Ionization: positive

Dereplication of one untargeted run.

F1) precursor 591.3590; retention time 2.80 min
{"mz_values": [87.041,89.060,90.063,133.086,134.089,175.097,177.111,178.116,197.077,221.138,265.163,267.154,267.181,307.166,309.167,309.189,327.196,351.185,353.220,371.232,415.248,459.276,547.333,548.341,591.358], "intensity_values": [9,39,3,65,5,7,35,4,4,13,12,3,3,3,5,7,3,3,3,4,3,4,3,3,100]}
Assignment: Best structure, with high confidence: HO-PEG13-OH, OCCOCCOCCOCCOCCOCCOCCOCCOCCOCCOCCOCCOCCO (C26H54O14, [M+H]+). Class: Organooxygen compounds. (p = 0.91).
Peak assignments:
  89.060 C4H9O2+ from *CCOCCO
  133.086 C6H13O3+ from *CCOCCOCCO
  175.097 C8H15O4+
  221.138 C10H21O5+ from *CCOCCOCCOCCOCCO
  265.163 C12H25O6+ from *CCOCCOCCOCCOCCOCCO
  309.189 C14H29O7+ from *CCOCCOCCOCCOCCOCCOCCO
  591.358 C26H55O14+ precursor
Ranked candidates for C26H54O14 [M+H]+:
  HO-PEG13-OH, OCCOCCOCCOCCOCCOCCOCCOCCOCCOCCOCCOCCOCCO (0.91)
  none of these (0.09)

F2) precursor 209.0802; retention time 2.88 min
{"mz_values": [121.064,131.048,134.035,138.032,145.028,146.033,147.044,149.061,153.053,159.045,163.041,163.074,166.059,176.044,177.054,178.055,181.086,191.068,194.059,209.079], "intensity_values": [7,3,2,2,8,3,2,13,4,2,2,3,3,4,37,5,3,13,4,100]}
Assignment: Ion C11H13O4+, likely [M+H]+ of C11H12O4; structure open. (p = 0.95).
Peak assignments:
  121.064 C8H9O+ loss of C3H4O3
  131.048 C9H7O+ loss of C2H6O3
  145.028 C9H5O2+ loss of C2H8O2
  147.044 C9H7O2+ loss of C2H6O2
  153.053 C8H9O3+ loss of C3H4O
  163.074 C10H11O2+ loss of CH2O2
  177.054 C10H9O3+ loss of CH4O
  181.086 C10H13O3+ loss of CO
  209.079 C11H13O4+ precursor
Ranked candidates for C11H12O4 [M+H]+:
  Sinapaldehyde, COc1cc(C=CC=O)cc(OC)c1O (0.34)
  Methyl ferulate, COC(=O)C=Cc1ccc(O)c(OC)c1 (0.04)
  none of these (0.62)

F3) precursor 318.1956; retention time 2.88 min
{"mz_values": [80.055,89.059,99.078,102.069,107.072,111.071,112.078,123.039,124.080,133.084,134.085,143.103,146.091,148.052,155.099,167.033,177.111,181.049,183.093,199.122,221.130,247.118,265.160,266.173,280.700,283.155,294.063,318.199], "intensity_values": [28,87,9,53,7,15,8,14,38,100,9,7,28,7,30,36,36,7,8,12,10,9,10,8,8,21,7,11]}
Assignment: No confident match or formula.

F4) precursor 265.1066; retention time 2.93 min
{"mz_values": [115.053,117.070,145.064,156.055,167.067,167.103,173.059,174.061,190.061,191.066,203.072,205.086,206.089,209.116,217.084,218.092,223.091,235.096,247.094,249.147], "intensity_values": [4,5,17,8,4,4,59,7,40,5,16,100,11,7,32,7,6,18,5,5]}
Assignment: Composition C14H17O5+; not identified further. (p = 1.00).
Peak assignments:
  115.053 C9H7+ loss of C5H10O5
  117.070 C9H9+ loss of C5H8O5
  145.064 C10H9O+ loss of C4H8O4
  173.059 C11H9O2+ loss of C3H8O3
  190.061 C11H10O3+•
  205.086 C12H13O3+ loss of C2H4O2
  209.116 C12H17O3+ loss of C2O2
  217.084 C13H13O3+ loss of CH4O2
  235.096 C13H15O4+ loss of CH2O

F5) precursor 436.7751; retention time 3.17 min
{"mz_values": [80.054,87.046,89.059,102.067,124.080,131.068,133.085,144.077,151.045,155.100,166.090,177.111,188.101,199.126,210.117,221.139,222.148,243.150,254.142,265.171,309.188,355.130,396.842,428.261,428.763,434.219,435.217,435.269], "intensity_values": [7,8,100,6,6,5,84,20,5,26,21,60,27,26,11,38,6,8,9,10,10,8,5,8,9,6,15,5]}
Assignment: Unknown.

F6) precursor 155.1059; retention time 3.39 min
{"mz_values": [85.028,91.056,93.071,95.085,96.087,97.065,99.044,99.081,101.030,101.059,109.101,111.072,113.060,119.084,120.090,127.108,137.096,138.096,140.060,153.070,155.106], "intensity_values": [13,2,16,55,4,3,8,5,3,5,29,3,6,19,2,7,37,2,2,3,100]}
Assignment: Ion C9H15O2+, likely [M+H]+ of C9H14O2; structure open. (p = 0.90).
Peak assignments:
  85.028 C4H5O2+ loss of C5H10
  95.085 C7H11+ loss of C2H4O2
  97.065 C6H9O+ loss of C3H6O
  99.044 C5H7O2+ loss of C4H8
  99.081 C6H11O+ loss of C3H4O
  101.059 C5H9O2+ loss of C4H6
  109.101 C8H13+ loss of CH2O2
  113.060 C6H9O2+ loss of C3H6
  119.084 C9H11+ loss of 2 H2O
  137.096 C9H13O+ loss of H2O
  155.106 C9H15O2+ precursor
Ranked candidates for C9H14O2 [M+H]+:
  5-pent-1-enyloxolan-2-one, CCCC=CC1CCC(=O)O1 (0.14)
  5-(3-methylbut-1-enyl)oxolan-2-one, CC(C)C=CC1CCC(=O)O1 (0.04)
  none of these (0.82)

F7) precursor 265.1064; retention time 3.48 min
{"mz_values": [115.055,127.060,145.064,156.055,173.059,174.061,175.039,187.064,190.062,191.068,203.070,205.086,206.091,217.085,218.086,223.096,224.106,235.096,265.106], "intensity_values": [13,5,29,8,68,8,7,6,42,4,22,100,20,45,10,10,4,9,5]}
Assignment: Composition C14H17O5+; not identified further. (p = 1.00).
Peak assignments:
  145.064 C10H9O+ loss of C4H8O4
  173.059 C11H9O2+ loss of C3H8O3
  175.039 C10H7O3+ loss of C4H10O2
  190.062 C11H10O3+•
  203.070 C12H11O3+ loss of C2H6O2
  205.086 C12H13O3+ loss of C2H4O2
  217.085 C13H13O3+ loss of CH4O2
  223.096 C12H15O4+ loss of C2H2O
  235.096 C13H15O4+ loss of CH2O
  265.106 C14H17O5+ precursor

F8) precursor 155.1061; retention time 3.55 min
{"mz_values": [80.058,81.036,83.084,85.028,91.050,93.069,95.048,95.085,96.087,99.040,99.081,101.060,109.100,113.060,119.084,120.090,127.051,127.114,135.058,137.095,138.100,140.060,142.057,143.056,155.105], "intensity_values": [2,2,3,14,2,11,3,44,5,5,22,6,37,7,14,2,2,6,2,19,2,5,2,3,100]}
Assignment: Ion C9H15O2+, likely [M+H]+ of C9H14O2; structure open. (p = 0.90).
Peak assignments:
  83.084 C6H11+ loss of C3H4O2
  85.028 C4H5O2+ loss of C5H10
  93.069 C7H9+ loss of C2H6O2
  95.048 C6H7O+ loss of C3H8O
  95.085 C7H11+ loss of C2H4O2
  99.081 C6H11O+ loss of C3H4O
  101.060 C5H9O2+ loss of C4H6
  109.100 C8H13+ loss of CH2O2
  113.060 C6H9O2+ loss of C3H6
  137.095 C9H13O+ loss of H2O
  155.105 C9H15O2+ precursor
Ranked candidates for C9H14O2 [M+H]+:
  5-pent-1-enyloxolan-2-one, CCCC=CC1CCC(=O)O1 (0.14)
  5-(3-methylbut-1-enyl)oxolan-2-one, CC(C)C=CC1CCC(=O)O1 (0.04)
  none of these (0.82)

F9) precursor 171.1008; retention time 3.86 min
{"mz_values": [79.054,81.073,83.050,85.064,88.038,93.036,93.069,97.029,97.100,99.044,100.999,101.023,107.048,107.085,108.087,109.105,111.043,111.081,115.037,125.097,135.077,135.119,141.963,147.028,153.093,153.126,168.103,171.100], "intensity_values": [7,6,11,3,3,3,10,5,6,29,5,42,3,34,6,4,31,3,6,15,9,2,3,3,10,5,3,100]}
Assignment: Ion C9H15O3+, likely [M+H]+ of C9H14O3; structure open. (p = 0.93).
Peak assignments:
  79.054 C6H7+ loss of C3H8O3
  83.050 C5H7O+ loss of C4H8O2
  85.064 C5H9O+ loss of C4H6O2
  93.069 C7H9+ loss of C2H6O3
  97.100 C7H13+ loss of C2H2O3
  99.044 C5H7O2+ loss of C4H8O
  101.023 C4H5O3+ loss of C5H10
  107.048 C7H7O+ loss of C2H8O2
  107.085 C8H11+ loss of CH2O2 + H2O
  111.043 C6H7O2+ loss of C3H8O
  171.100 C9H15O3+ precursor

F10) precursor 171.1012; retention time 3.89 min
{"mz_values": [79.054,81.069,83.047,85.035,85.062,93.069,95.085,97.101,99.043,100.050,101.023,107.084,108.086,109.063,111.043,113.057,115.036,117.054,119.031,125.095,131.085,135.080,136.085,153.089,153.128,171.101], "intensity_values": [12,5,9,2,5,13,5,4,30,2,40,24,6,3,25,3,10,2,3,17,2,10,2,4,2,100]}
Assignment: Ion C9H15O3+, likely [M+H]+ of C9H14O3; structure open. (p = 0.94).
Peak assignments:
  79.054 C6H7+ loss of C3H8O3
  81.069 C6H9+ loss of C3H6O3
  93.069 C7H9+ loss of C2H6O3
  95.085 C7H11+ loss of C2H4O3
  97.101 C7H13+ loss of C2H2O3
  101.023 C4H5O3+ loss of C5H10
  109.063 C7H9O+ loss of C2H6O2
  111.043 C6H7O2+ loss of C3H8O
  117.054 C5H9O3+ loss of C4H6
  125.095 C8H13O+ loss of CH2O2
  135.080 C9H11O+ loss of 2 H2O
  171.101 C9H15O3+ precursor

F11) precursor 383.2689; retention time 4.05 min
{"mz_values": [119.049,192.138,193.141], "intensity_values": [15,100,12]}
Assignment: Composition C24H35N2O2+; not identified further. (p = 1.00).
Peak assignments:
  119.049 C8H7O+
  192.138 C12H18NO+ loss of C12H17NO

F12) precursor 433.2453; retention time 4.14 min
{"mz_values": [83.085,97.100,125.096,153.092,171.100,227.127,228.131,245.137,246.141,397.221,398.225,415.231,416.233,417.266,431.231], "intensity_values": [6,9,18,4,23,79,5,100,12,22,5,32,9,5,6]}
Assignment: Ion formula probably C21H37O9+.
Peak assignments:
  83.085 C6H11+
  97.100 C7H13+
  125.096 C8H13O+
  171.100 C9H15O3+
  227.127 C12H19O4+
  245.137 C12H21O5+ loss of C9H16O4
  397.221 C21H33O7+ loss of 2 H2O
  415.231 C21H35O8+ loss of H2O

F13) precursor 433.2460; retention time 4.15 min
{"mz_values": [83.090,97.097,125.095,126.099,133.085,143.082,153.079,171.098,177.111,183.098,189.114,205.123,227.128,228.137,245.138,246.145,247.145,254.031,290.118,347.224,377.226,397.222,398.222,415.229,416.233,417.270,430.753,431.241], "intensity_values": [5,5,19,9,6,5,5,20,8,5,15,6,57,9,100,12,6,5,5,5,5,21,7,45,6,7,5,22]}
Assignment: Ion formula probably C21H37O9+.
Peak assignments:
  125.095 C8H13O+
  133.085 C6H13O3+
  227.128 C12H19O4+
  245.138 C12H21O5+ loss of C9H16O4
  397.222 C21H33O7+ loss of 2 H2O
  415.229 C21H35O8+ loss of H2O

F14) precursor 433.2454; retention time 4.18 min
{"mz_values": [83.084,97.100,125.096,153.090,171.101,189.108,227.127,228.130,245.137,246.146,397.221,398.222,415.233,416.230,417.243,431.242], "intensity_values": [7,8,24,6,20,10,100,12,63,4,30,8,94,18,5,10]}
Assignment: Ion formula probably C21H37O9+.
Peak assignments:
  83.084 C6H11+
  97.100 C7H13+
  125.096 C8H13O+
  153.090 C9H13O2+
  171.101 C9H15O3+
  227.127 C12H19O4+
  245.137 C12H21O5+ loss of C9H16O4
  397.221 C21H33O7+ loss of 2 H2O

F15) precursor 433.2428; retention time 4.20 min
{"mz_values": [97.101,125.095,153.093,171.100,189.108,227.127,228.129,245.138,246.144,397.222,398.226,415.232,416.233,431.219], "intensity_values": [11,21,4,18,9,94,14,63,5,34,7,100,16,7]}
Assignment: Ion formula probably C21H37O9+.
Peak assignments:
  97.101 C7H13+
  125.095 C8H13O+
  171.100 C9H15O3+
  227.127 C12H19O4+
  245.138 C12H21O5+ loss of C9H16O4
  415.232 C21H35O8+ loss of H2O

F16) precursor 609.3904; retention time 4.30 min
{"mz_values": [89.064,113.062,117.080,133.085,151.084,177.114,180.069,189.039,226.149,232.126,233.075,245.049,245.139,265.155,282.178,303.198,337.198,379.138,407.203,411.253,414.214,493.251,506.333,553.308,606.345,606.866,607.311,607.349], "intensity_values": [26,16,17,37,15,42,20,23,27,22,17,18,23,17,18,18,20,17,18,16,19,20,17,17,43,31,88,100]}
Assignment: Not annotated.

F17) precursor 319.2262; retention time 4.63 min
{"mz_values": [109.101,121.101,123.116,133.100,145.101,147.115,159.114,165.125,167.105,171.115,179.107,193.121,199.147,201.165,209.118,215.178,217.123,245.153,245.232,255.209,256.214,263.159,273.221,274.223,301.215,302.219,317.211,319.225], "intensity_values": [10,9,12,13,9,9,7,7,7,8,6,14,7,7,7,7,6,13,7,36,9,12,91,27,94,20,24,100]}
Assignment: Composition C20H31O3+; not identified further. Class: Prenol lipids. (p = 1.00).
Peak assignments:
  109.101 C8H13+
  121.101 C9H13+ loss of C11H18O3
  123.116 C9H15+ loss of C11H16O3
  133.100 C10H13+ loss of C10H18O3
  145.101 C11H13+ loss of C9H18O3
  147.115 C11H15+ loss of C9H16O3
  167.105 C10H15O2+ loss of C10H16O
  171.115 C13H15+ loss of C7H16O3
  193.121 C12H17O2+ loss of C8H14O
  199.147 C15H19+ loss of C5H12O3
  215.178 C16H23+ loss of C4H8O3
  245.153 C16H21O2+ loss of C4H10O
  255.209 C19H27+ loss of CH2O2 + H2O
  273.221 C19H29O+ loss of CH2O2
  301.215 C20H29O2+ loss of H2O
  319.225 C20H31O3+ precursor

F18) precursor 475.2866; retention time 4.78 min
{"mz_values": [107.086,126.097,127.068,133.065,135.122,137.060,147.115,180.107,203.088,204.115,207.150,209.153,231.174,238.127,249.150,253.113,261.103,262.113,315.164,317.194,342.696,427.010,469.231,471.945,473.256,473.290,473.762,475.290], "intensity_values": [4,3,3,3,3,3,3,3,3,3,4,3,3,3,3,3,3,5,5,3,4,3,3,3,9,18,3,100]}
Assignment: Unknown.

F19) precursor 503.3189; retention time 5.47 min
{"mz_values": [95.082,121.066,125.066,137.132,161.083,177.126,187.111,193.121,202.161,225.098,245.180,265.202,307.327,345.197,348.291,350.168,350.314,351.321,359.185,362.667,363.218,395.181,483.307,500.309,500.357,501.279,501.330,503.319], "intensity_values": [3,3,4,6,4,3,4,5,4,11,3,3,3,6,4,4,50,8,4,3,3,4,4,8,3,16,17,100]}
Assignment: No annotation.

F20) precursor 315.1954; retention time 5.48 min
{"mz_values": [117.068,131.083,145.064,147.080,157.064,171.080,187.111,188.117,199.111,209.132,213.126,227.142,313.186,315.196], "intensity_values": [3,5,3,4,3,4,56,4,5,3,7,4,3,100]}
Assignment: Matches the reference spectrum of 1,4a-dimethyl-9-oxo-7-propan-2-yl-3,4,10,10a-tetrahydro-2H-phenanthrene-1-carboxylic acid. Formula C20H26O3, ion [M+H]+, structure CC(C)c1ccc2c(c1)C(=O)CC1C(C)(C(=O)O)CCCC21C. Class: Prenol lipids.
Peak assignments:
  145.064 C10H9O+ loss of C10H18O2
  147.080 C10H11O+ loss of C10H16O2
  157.064 C11H9O+ loss of C9H18O2
  171.080 C12H11O+ loss of C8H16O2
  187.111 C13H15O+ loss of C7H12O2
  199.111 C14H15O+ loss of C6H12O2
  209.132 C16H17+ loss of C4H10O3
  213.126 C15H17O+ loss of C5H10O2
  227.142 C16H19O+ loss of C4H8O2
  315.196 C20H27O3+ precursor

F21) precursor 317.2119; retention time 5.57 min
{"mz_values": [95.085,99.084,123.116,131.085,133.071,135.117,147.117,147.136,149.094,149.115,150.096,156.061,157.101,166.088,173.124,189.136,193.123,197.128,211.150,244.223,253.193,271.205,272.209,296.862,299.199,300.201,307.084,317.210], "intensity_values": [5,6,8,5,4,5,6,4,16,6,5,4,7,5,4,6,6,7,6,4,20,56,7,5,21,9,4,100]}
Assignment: Composition C20H29O3+; not identified further. (p = 0.99).
Peak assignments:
  95.085 C7H11+
  123.116 C9H15+ loss of C11H14O3
  131.085 C10H11+ loss of C10H18O3
  135.117 C10H15+ loss of C10H14O3
  147.117 C11H15+ loss of C9H14O3
  157.101 C12H13+ loss of C8H16O3
  253.193 C19H25+ loss of CH2O2 + H2O
  271.205 C19H27O+ loss of CH2O2
  299.199 C20H27O2+ loss of H2O
  317.210 C20H29O3+ precursor

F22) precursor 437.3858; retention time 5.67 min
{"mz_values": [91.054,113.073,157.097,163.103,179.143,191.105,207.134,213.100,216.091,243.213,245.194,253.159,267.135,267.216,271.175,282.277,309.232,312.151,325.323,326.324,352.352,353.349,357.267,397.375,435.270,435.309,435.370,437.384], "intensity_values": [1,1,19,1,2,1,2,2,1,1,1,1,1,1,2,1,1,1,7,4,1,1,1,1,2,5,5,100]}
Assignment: No confident match or formula.
